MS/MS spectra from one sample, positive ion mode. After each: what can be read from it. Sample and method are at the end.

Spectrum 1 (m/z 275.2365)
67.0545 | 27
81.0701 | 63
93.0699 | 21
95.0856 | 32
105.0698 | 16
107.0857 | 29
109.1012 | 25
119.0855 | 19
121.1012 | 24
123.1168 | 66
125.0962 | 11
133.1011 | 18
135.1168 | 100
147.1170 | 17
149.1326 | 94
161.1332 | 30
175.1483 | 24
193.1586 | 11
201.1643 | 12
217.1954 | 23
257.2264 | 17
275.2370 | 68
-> Composition C19H31O+; not identified further. Estimated probability 1.00. Observed at 352 s.
Peaks:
67.0545 C5H7+
81.0701 C6H9+
93.0699 C7H9+
95.0856 C7H11+
105.0698 C8H9+
107.0857 C8H11+
109.1012 C8H13+
119.0855 C9H11+
121.1012 C9H13+
123.1168 C9H15+
125.0962 C8H13O+
133.1011 C10H13+
135.1168 C10H15+
147.1170 C11H15+
149.1326 C11H17+
161.1332 C12H17+
175.1483 C13H19+
193.1586 C13H21O+ (loss of C6H10)
201.1643 C15H21+ (loss of C4H10O)
217.1954 C16H25+ (loss of C3H6O)
257.2264 C19H29+ (loss of H2O)
275.2370 C19H31O+ precursor

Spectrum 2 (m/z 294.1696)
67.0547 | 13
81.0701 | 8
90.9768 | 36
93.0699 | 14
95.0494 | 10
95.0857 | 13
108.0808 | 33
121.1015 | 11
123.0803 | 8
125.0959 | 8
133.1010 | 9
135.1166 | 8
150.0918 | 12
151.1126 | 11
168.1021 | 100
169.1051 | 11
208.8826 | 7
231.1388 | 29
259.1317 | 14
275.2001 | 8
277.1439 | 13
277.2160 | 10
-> Composition C16H24NO4+; not identified further. Estimated probability 0.99. Observed at 304 s.
Peaks:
67.0547 C5H7+
81.0701 C6H9+
93.0699 C7H9+
95.0494 C6H7O+
95.0857 C7H11+
108.0808 C7H10N+
121.1015 C9H13+
123.0803 C8H11O+
125.0959 C8H13O+
133.1010 C10H13+
135.1166 C10H15+
150.0918 C9H12NO+
151.1126 C10H15O+
168.1021 C9H14NO2+
231.1388 C15H19O2+ (loss of CH5NO2)
277.1439 C16H21O4+ (loss of NH3)

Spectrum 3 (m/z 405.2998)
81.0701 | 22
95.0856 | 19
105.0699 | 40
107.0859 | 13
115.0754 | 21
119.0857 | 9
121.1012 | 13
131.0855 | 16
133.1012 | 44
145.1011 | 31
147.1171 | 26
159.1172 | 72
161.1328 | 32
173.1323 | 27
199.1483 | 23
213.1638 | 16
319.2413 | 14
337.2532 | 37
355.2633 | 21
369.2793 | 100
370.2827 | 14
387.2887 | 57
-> Level 3: C25H40O4 | [M+H]+ | COC(=O)CCC(C)C1CCC2C3CC(=O)C4CC(O)CCC4(C)C3CCC12C or isomer. (Steroids and steroid derivatives). Observed at 332 s.
Peaks:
81.0701 C6H9+
95.0856 C7H11+
105.0699 C8H9+
107.0859 C8H11+
115.0754 C6H11O2+
119.0857 C9H11+
121.1012 C9H13+
131.0855 C10H11+
133.1012 C10H13+
145.1011 C11H13+
147.1171 C11H15+
159.1172 C12H15+
161.1328 C12H17+
173.1323 C13H17+
199.1483 C15H19+
213.1638 C16H21+
319.2413 C24H31+ (loss of CH10O4)
337.2532 C24H33O+ (loss of CH8O3)
355.2633 C24H35O2+ (loss of CH6O2)
369.2793 C25H37O2+ (loss of 2 H2O)
387.2887 C25H39O3+ (loss of H2O)

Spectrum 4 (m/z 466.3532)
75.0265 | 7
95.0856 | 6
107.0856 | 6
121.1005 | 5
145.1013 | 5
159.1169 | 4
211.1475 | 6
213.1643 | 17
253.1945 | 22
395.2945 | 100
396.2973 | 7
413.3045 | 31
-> Likely formula C27H44O5 ([M+NH4]+, ion C27H48NO5+). Class: Steroids and steroid derivatives. Estimated probability 0.94. Observed at 320 s.
Structure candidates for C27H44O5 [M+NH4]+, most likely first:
CC(=CCCC(C)C1CCC2C3C(O)CC4CC(O)CCC4(C)C3CC(O)C12C)C(=O)O: 0.39
C=CCC(CC(C)C1CCC2C3C(O)CC4CC(O)CCC4(C)C3CC(O)C12C)C(=O)O: 0.05
CC(C=CC(C)C1CCC2C1C(O)CC1C2C(O)CC2CC(O)CCC21C)C(C)C(=O)O: 0.04
something else: 0.52
Peaks:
95.0856 C7H11+
107.0856 C8H11+
121.1005 C9H13+
145.1013 C11H13+
159.1169 C12H15+
211.1475 C16H19+
213.1643 C16H21+
253.1945 C19H25+
395.2945 C27H39O2+ (loss of H9NO3)
413.3045 C27H41O3+ (loss of 2 H2O + NH3)

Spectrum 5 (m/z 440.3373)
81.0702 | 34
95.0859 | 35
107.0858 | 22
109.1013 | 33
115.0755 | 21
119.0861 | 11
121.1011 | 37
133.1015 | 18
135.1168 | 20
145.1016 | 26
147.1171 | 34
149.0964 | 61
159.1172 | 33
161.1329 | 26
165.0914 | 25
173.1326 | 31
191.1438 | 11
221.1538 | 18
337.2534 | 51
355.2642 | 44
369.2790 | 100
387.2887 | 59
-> Composition C25H46NO5+; not identified further. Class: Steroids and steroid derivatives. Estimated probability 1.00. Observed at 323 s.
Peaks:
81.0702 C6H9+
95.0859 C7H11+
107.0858 C8H11+
109.1013 C8H13+
115.0755 C6H11O2+
119.0861 C9H11+
121.1011 C9H13+
133.1015 C10H13+
135.1168 C10H15+
145.1016 C11H13+
147.1171 C11H15+
149.0964 C10H13O+
159.1172 C12H15+
161.1329 C12H17+
165.0914 C10H13O2+
173.1326 C13H17+
191.1438 C13H19O+
221.1538 C14H21O2+
337.2534 C24H33O+
355.2642 C24H35O2+ (loss of CH11NO3)
369.2790 C25H37O2+ (loss of H9NO3)
387.2887 C25H39O3+ (loss of 2 H2O + NH3)

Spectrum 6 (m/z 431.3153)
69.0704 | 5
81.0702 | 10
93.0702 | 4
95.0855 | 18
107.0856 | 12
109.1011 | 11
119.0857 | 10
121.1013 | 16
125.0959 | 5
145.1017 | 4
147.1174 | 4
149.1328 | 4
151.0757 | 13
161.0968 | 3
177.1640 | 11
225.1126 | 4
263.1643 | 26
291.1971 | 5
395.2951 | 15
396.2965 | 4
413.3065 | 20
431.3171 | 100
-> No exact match. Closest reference: ChenoDeoxyCholic acid, CC(CCC(=O)O)C1CCC2C3C(O)CC4CC(O)CCC4(C)C3CCC12C ([M+H-H2O]+ 375.2894), shifted by +56.0262 (+C3H4O). Ion formula C27H43O4+. The link is tentative. Observed at 326 s.
Peaks:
69.0704 C5H9+
81.0702 C6H9+
93.0702 C7H9+
95.0855 C7H11+
107.0856 C8H11+
109.1011 C8H13+
119.0857 C9H11+
121.1013 C9H13+
125.0959 C8H13O+
145.1017 C11H13+
147.1174 C11H15+
149.1328 C11H17+
161.0968 C11H13O+
263.1643 C16H23O3+
395.2951 C27H39O2+ (loss of 2 H2O)
413.3065 C27H41O3+ (loss of H2O)
431.3171 C27H43O4+ precursor

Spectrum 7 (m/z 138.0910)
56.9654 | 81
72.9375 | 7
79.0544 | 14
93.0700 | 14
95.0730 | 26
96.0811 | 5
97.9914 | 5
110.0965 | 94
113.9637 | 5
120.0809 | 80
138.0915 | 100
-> Composition C8H12NO+; not identified further. Estimated probability 0.98. Observed at 309 s.
Peaks:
79.0544 C6H7+ (loss of C2H5NO)
93.0700 C7H9+ (loss of CH3NO)
96.0811 C6H10N+ (loss of C2H2O)
110.0965 C7H12N+ (loss of CO)
120.0809 C8H10N+ (loss of H2O)
138.0915 C8H12NO+ precursor

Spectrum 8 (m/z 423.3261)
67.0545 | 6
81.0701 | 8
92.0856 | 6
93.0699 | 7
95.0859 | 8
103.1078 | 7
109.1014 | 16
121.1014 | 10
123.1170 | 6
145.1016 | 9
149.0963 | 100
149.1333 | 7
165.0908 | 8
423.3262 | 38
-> Ion formula probably C29H43O2+. This ion alone may not settle the call. Estimated probability 0.82. Observed at 331 s.
Peaks:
67.0545 C5H7+
81.0701 C6H9+
93.0699 C7H9+
95.0859 C7H11+
109.1014 C8H13+
121.1014 C9H13+
123.1170 C9H15+
145.1016 C11H13+
149.0963 C10H13O+
149.1333 C11H17+
165.0908 C10H13O2+
423.3262 C29H43O2+ precursor

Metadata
Organism: Rattus norvegicus
MS platform: Q Exactive
Preparation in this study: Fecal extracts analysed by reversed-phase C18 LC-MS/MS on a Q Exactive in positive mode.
Sample: setting: chronic disruption of rhythms; material: feces; treatment: prebiotic diet
Dataset: ONR Primary - Rat - fecal
Accession: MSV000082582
